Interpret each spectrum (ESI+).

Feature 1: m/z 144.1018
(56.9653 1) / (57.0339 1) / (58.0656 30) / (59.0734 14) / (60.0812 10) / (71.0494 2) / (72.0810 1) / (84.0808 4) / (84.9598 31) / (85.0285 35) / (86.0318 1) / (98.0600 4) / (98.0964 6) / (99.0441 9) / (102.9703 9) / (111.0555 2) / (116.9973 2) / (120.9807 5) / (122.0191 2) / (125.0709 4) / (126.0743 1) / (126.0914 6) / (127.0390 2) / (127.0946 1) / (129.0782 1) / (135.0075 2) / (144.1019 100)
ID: Ion formula C7H14NO2+; adduct and structure open. Retention 0.3 min.
Peak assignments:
  m/z 58.0656 C3H8N+
  m/z 60.0812 C3H10N+
  m/z 71.0494 C4H7O+
  m/z 84.0808 C5H10N+
  m/z 85.0285 C4H5O2+
  m/z 98.0600 C5H8NO+
  m/z 98.0964 C6H12N+
  m/z 99.0441 C5H7O2+
  m/z 126.0914 C7H12NO+
  m/z 144.1019 C7H14NO2+ (precursor)
Candidates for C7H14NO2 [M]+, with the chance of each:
  4-(trimethylammonio)but-2-enoate, C[N+](C)(C)CC=CC(=O)O (0.39)
  other (0.61)

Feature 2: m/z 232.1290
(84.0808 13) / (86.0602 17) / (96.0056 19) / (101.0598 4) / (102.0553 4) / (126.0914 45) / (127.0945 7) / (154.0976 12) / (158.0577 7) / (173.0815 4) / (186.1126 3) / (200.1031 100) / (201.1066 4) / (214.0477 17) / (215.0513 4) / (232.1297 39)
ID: Ion formula C9H18N3O4+; adduct and structure open. Retention 0.5 min.
Peak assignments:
  m/z 84.0808 C5H10N+
  m/z 86.0602 C4H8NO+
  m/z 101.0598 C5H9O2+
  m/z 126.0914 C7H12NO+
  m/z 154.0976 C7H12N3O+
  m/z 200.1031 C8H14N3O3+
  m/z 232.1297 C9H18N3O4+ (precursor)

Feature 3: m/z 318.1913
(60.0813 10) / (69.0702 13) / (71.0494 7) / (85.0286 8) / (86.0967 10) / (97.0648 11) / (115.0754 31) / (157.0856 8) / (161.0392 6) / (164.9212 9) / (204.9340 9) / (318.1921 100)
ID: Ion formula C15H28NO6+; adduct and structure open. Retention 0.6 min.
Peak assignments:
  m/z 60.0813 C3H10N+
  m/z 69.0702 C5H9+
  m/z 71.0494 C4H7O+
  m/z 85.0286 C4H5O2+
  m/z 86.0967 C5H12N+
  m/z 97.0648 C6H9O+
  m/z 115.0754 C6H11O2+
  m/z 157.0856 C8H13O3+
  m/z 318.1921 C15H28NO6+ (precursor)

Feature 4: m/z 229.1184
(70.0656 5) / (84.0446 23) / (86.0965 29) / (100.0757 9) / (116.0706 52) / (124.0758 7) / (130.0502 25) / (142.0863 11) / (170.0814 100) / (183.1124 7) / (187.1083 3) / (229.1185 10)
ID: C10H17N2O4+; most likely C10H16N2O4 as [M+H]+. No structure assigned. Likely class: Carboxylic acids and derivatives. Retention 1.0 min.
Peak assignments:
  m/z 70.0656 C4H8N+
  m/z 84.0446 C4H6NO+
  m/z 86.0965 C5H12N+
  m/z 100.0757 C5H10NO+
  m/z 116.0706 C5H10NO2+
  m/z 124.0758 C7H10NO+
  m/z 130.0502 C5H8NO3+
  m/z 142.0863 C7H12NO2+
  m/z 170.0814 C8H12NO3+
  m/z 183.1124 C9H15N2O2+
  m/z 229.1185 C10H17N2O4+ (precursor)

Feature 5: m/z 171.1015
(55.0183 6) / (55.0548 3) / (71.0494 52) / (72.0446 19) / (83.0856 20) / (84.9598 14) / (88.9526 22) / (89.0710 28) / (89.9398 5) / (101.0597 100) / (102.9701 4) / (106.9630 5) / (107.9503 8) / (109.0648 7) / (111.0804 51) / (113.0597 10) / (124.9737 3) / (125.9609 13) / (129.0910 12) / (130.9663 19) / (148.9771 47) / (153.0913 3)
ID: Ion formula C9H15O3+; adduct and structure open. Retention 1.5 min.
Peak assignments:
  m/z 55.0183 C3H3O+
  m/z 71.0494 C4H7O+
  m/z 83.0856 C6H11+
  m/z 101.0597 C5H9O2+
  m/z 109.0648 C7H9O+
  m/z 111.0804 C7H11O+
  m/z 113.0597 C6H9O2+
  m/z 129.0910 C7H13O2+
Candidates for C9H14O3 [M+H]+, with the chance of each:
  3-acetylheptane-2,6-dione, CC(=O)CCC(C(C)=O)C(C)=O (0.13)
  nonane-2,4,6-trione, CCCC(=O)CC(=O)CC(C)=O (0.07)
  other (0.80)
